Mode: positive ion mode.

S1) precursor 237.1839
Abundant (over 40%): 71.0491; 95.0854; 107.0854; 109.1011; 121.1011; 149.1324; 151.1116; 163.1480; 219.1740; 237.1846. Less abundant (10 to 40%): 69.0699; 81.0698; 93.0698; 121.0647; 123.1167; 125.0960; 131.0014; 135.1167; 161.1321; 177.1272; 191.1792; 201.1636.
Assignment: Composition C15H25O2+; not identified further. Estimated probability 1.00. Observed at 287 s.
Peaks: 237.1846 C15H25O2+ (precursor); 219.1740 C15H23O+ loss of H2O; 201.1636 C15H21+ loss of 2 H2O; 191.1792 C14H23+ loss of CH2O2; 177.1272 C12H17O+ loss of C3H8O; 163.1480 C12H19+ loss of C3H6O2; 161.1321 C12H17+ loss of C3H8O2; 151.1116 C10H15O+ loss of C5H10O; 149.1324 C11H17+ loss of C4H8O2; 135.1167 C10H15+; 125.0960 C8H13O+; 123.1167 C9H15+; 121.1011 C9H13+; 121.0647 C8H9O+; 109.1011 C8H13+; 107.0854 C8H11+; 95.0854 C7H11+; 93.0698 C7H9+; 81.0698 C6H9+; 71.0491 C4H7O+; 69.0699 C5H9+

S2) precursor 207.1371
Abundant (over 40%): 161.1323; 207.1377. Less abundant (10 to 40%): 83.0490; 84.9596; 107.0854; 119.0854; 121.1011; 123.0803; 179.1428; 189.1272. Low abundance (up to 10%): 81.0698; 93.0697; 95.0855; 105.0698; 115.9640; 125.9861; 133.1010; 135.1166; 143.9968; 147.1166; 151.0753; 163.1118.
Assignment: Composition C13H19O2+; not identified further. Estimated probability 1.00. Observed at 302 s.
Peaks: 207.1377 C13H19O2+ (precursor); 189.1272 C13H17O+ loss of H2O; 179.1428 C12H19O+ loss of CO; 163.1118 C11H15O+ loss of C2H4O; 161.1323 C12H17+ loss of CH2O2; 151.0753 C9H11O2+ loss of C4H8; 147.1166 C11H15+ loss of C2H4O2; 135.1166 C10H15+ loss of C3H4O2; 133.1010 C10H13+ loss of C3H6O2; 123.0803 C8H11O+ loss of C5H8O; 121.1011 C9H13+ loss of C4H6O2; 119.0854 C9H11+ loss of C4H8O2; 107.0854 C8H11+; 105.0698 C8H9+; 95.0855 C7H11+; 93.0697 C7H9+; 83.0490 C5H7O+; 81.0698 C6H9+

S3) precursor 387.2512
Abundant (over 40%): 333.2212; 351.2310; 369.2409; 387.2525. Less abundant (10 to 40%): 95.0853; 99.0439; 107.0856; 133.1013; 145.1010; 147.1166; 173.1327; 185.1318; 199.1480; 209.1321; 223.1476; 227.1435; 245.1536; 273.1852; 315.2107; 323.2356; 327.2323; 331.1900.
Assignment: Composition C24H35O4+; not identified further. Likely class: Steroids and steroid derivatives. Estimated probability 0.99. Observed at 304 s.
Peaks: 387.2525 C24H35O4+ (precursor); 369.2409 C24H33O3+ loss of H2O; 351.2310 C24H31O2+ loss of 2 H2O; 333.2212 C24H29O+ loss of 3 H2O; 331.1900 C20H27O4+ loss of C4H8; 327.2323 C22H31O2+ loss of C2H4O2; 323.2356 C23H31O+ loss of CH2O2 + H2O; 315.2107 C24H27+ loss of H8O4; 273.1852 C18H25O2+; 245.1536 C16H21O2+; 227.1435 C16H19O+; 223.1476 C17H19+; 209.1321 C16H17+; 199.1480 C15H19+; 185.1318 C14H17+; 173.1327 C13H17+; 147.1166 C11H15+; 145.1010 C11H13+; 133.1013 C10H13+; 107.0856 C8H11+; 99.0439 C5H7O2+; 95.0853 C7H11+

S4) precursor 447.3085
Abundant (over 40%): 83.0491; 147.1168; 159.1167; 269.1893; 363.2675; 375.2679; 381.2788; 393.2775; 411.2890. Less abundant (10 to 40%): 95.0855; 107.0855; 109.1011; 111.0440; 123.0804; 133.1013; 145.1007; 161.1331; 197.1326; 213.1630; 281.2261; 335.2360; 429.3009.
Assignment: Composition C27H43O5+; not identified further. Estimated probability 0.99. Observed at 295 s.
Peaks: 429.3009 C27H41O4+ loss of H2O; 411.2890 C27H39O3+ loss of 2 H2O; 393.2775 C27H37O2+ loss of 3 H2O; 381.2788 C26H37O2+ loss of CH6O3; 375.2679 C27H35O+ loss of H8O4; 363.2675 C26H35O+ loss of CH8O4; 335.2360 C24H31O+; 281.2261 C21H29+; 269.1893 C19H25O+; 213.1630 C16H21+; 197.1326 C15H17+; 161.1331 C12H17+; 159.1167 C12H15+; 147.1168 C11H15+; 145.1007 C11H13+; 133.1013 C10H13+; 123.0804 C8H11O+; 111.0440 C6H7O2+; 109.1011 C8H13+; 107.0855 C8H11+; 95.0855 C7H11+; 83.0491 C5H7O+

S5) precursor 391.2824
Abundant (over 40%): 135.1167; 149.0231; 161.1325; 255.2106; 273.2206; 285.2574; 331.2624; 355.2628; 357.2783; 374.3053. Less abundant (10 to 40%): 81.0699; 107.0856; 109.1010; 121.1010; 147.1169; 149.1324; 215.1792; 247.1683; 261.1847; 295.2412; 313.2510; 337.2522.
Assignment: Composition C24H39O4+; not identified further. Likely class: Steroids and steroid derivatives. Estimated probability 1.00. Observed at 292 s.
Peaks: 355.2628 C24H35O2+ loss of 2 H2O; 337.2522 C24H33O+ loss of 3 H2O; 331.2624 C22H35O2+ loss of C2H4O2; 295.2412 C22H31+ loss of C2H8O4; 285.2574 C21H33+; 273.2206 C19H29O+; 261.1847 C17H25O2+; 255.2106 C19H27+; 247.1683 C16H23O2+; 215.1792 C16H23+; 161.1325 C12H17+; 149.1324 C11H17+; 149.0231 C8H5O3+; 147.1169 C11H15+; 135.1167 C10H15+; 121.1010 C9H13+; 109.1010 C8H13+; 107.0856 C8H11+; 81.0699 C6H9+

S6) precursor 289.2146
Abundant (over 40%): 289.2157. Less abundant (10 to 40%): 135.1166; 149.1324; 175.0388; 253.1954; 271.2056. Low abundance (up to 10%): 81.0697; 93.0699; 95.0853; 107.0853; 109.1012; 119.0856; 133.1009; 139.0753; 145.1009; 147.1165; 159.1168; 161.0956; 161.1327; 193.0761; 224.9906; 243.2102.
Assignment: Composition C19H29O2+; not identified further. Estimated probability 1.00. Observed at 295 s.
Chance of each structure for C19H28O2 [M+H]+: CC12CCCC1C1CCC3=CC(=O)C(O)CC3(C)C1CC2 0.11; CC12CCC3C(CCC4CCCCC43C)C1CC(=O)C2=O 0.06; none of these 0.83
Peaks: 289.2157 C19H29O2+ (precursor); 271.2056 C19H27O+ loss of H2O; 253.1954 C19H25+ loss of 2 H2O; 243.2102 C18H27+ loss of CH2O2; 161.1327 C12H17+; 161.0956 C11H13O+; 159.1168 C12H15+; 149.1324 C11H17+; 147.1165 C11H15+; 145.1009 C11H13+; 139.0753 C8H11O2+; 135.1166 C10H15+; 133.1009 C10H13+; 119.0856 C9H11+; 109.1012 C8H13+; 107.0853 C8H11+; 95.0853 C7H11+; 93.0699 C7H9+; 81.0697 C6H9+

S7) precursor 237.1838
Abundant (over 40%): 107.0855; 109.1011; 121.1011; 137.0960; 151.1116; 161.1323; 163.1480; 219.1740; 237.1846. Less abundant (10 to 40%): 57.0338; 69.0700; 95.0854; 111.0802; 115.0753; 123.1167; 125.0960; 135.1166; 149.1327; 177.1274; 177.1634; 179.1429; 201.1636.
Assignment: Composition C15H25O2+; not identified further. Estimated probability 1.00. Observed at 304 s.
Peaks: 237.1846 C15H25O2+ (precursor); 219.1740 C15H23O+ loss of H2O; 201.1636 C15H21+ loss of 2 H2O; 179.1429 C12H19O+ loss of C3H6O; 177.1634 C13H21+ loss of C2H4O2; 177.1274 C12H17O+ loss of C3H8O; 163.1480 C12H19+ loss of C3H6O2; 161.1323 C12H17+ loss of C3H8O2; 151.1116 C10H15O+ loss of C5H10O; 149.1327 C11H17+ loss of C4H8O2; 137.0960 C9H13O+; 135.1166 C10H15+; 125.0960 C8H13O+; 123.1167 C9H15+; 121.1011 C9H13+; 115.0753 C6H11O2+; 111.0802 C7H11O+; 109.1011 C8H13+; 107.0855 C8H11+; 95.0854 C7H11+; 69.0700 C5H9+; 57.0338 C3H5O+

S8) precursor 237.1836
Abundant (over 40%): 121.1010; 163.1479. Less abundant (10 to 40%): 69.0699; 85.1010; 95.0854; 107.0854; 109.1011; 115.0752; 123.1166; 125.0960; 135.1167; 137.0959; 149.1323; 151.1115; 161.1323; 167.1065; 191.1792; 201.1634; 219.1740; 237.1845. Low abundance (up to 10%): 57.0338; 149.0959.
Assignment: Composition C15H25O2+; not identified further. Estimated probability 1.00. Observed at 294 s.
Peaks: 237.1845 C15H25O2+ (precursor); 219.1740 C15H23O+ loss of H2O; 201.1634 C15H21+ loss of 2 H2O; 191.1792 C14H23+ loss of CH2O2; 167.1065 C10H15O2+ loss of C5H10; 163.1479 C12H19+ loss of C3H6O2; 161.1323 C12H17+ loss of C3H8O2; 151.1115 C10H15O+ loss of C5H10O; 149.1323 C11H17+ loss of C4H8O2; 149.0959 C10H13O+ loss of C5H12O; 137.0959 C9H13O+; 135.1167 C10H15+; 125.0960 C8H13O+; 123.1166 C9H15+; 121.1010 C9H13+; 115.0752 C6H11O2+; 109.1011 C8H13+; 107.0854 C8H11+; 95.0854 C7H11+; 85.1010 C6H13+; 69.0699 C5H9+; 57.0338 C3H5O+

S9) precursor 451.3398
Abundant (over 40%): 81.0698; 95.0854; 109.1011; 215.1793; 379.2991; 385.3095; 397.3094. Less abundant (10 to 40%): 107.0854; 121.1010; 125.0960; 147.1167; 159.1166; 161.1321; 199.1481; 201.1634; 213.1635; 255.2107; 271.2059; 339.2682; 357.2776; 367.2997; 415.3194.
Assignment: Composition C27H47O5+; not identified further. Likely class: Steroids and steroid derivatives. Estimated probability 1.00. Observed at 301 s.
Peaks: 415.3194 C27H43O3+ loss of 2 H2O; 397.3094 C27H41O2+ loss of 3 H2O; 385.3095 C26H41O2+ loss of CH6O3; 379.2991 C27H39O+ loss of H8O4; 367.2997 C26H39O+ loss of CH8O4; 357.2776 C24H37O2+ loss of C3H10O3; 339.2682 C24H35O+; 215.1793 C16H23+; 213.1635 C16H21+; 201.1634 C15H21+; 199.1481 C15H19+; 161.1321 C12H17+; 159.1166 C12H15+; 147.1167 C11H15+; 125.0960 C8H13O+; 121.1010 C9H13+; 109.1011 C8H13+; 107.0854 C8H11+; 95.0854 C7H11+; 81.0698 C6H9+

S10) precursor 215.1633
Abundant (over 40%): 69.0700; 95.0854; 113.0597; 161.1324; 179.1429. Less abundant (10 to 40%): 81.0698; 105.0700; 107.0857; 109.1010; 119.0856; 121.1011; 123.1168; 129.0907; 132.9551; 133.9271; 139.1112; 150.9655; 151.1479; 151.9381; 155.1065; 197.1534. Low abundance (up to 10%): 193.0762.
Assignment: Likely formula C12H22O3 ([M+H]+, ion C12H23O3+). Estimated probability 0.96. Observed at 296 s.
Peaks: 197.1534 C12H21O2+ loss of H2O; 179.1429 C12H19O+ loss of 2 H2O; 161.1324 C12H17+ loss of 3 H2O; 155.1065 C9H15O2+ loss of C3H8O; 151.1479 C11H19+ loss of CH2O2 + H2O; 139.1112 C9H15O+ loss of C3H8O2; 129.0907 C7H13O2+ loss of C5H10O; 123.1168 C9H15+ loss of C3H8O3; 121.1011 C9H13+ loss of C3H10O3; 119.0856 C9H11+ loss of C3H12O3; 113.0597 C6H9O2+; 109.1010 C8H13+; 107.0857 C8H11+; 105.0700 C8H9+; 95.0854 C7H11+; 81.0698 C6H9+; 69.0700 C5H9+

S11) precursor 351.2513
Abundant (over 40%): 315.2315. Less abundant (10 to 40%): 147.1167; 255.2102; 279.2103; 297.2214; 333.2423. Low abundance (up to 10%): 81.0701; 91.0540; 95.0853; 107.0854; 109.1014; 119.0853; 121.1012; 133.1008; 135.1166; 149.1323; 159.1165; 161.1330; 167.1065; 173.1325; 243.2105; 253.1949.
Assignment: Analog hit: aphidicolin | CC1(CO)C(O)CCC2(C)C1CCC1CC3CC12CCC3(O)CO | [M+H-H2O]+ | delta +30.0106 | +CH2O. That gives C21H35O4+. The link is tentative. Observed at 290 s.
Peaks: 333.2423 C21H33O3+ loss of H2O; 315.2315 C21H31O2+ loss of 2 H2O; 297.2214 C21H29O+ loss of 3 H2O; 255.2102 C19H27+ loss of C2H8O4; 173.1325 C13H17+; 161.1330 C12H17+; 159.1165 C12H15+; 149.1323 C11H17+; 147.1167 C11H15+; 135.1166 C10H15+; 133.1008 C10H13+; 121.1012 C9H13+; 119.0853 C9H11+; 109.1014 C8H13+; 107.0854 C8H11+; 95.0853 C7H11+; 91.0540 C7H7+; 81.0701 C6H9+

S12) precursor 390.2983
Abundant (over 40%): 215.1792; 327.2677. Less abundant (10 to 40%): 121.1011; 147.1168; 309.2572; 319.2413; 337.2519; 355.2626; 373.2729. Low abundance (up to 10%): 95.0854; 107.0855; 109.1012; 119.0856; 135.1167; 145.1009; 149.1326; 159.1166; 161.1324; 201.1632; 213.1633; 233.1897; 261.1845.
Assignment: Composition C24H40NO3+; not identified further. Estimated probability 0.99. Observed at 300 s.
Peaks: 373.2729 C24H37O3+ loss of NH3; 355.2626 C24H35O2+ loss of H2O + NH3; 337.2519 C24H33O+ loss of 2 H2O + NH3; 327.2677 C23H35O+ loss of CH5NO2; 319.2413 C24H31+ loss of H9NO3; 309.2572 C23H33+ loss of CH7NO3; 261.1845 C17H25O2+; 233.1897 C16H25O+; 215.1792 C16H23+; 213.1633 C16H21+; 201.1632 C15H21+; 161.1324 C12H17+; 159.1166 C12H15+; 149.1326 C11H17+; 147.1168 C11H15+; 145.1009 C11H13+; 135.1167 C10H15+; 121.1011 C9H13+; 119.0856 C9H11+; 109.1012 C8H13+; 107.0855 C8H11+; 95.0854 C7H11+

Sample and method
Organism: Felis chaus
Mass spectrometer: Q Exactive
Sample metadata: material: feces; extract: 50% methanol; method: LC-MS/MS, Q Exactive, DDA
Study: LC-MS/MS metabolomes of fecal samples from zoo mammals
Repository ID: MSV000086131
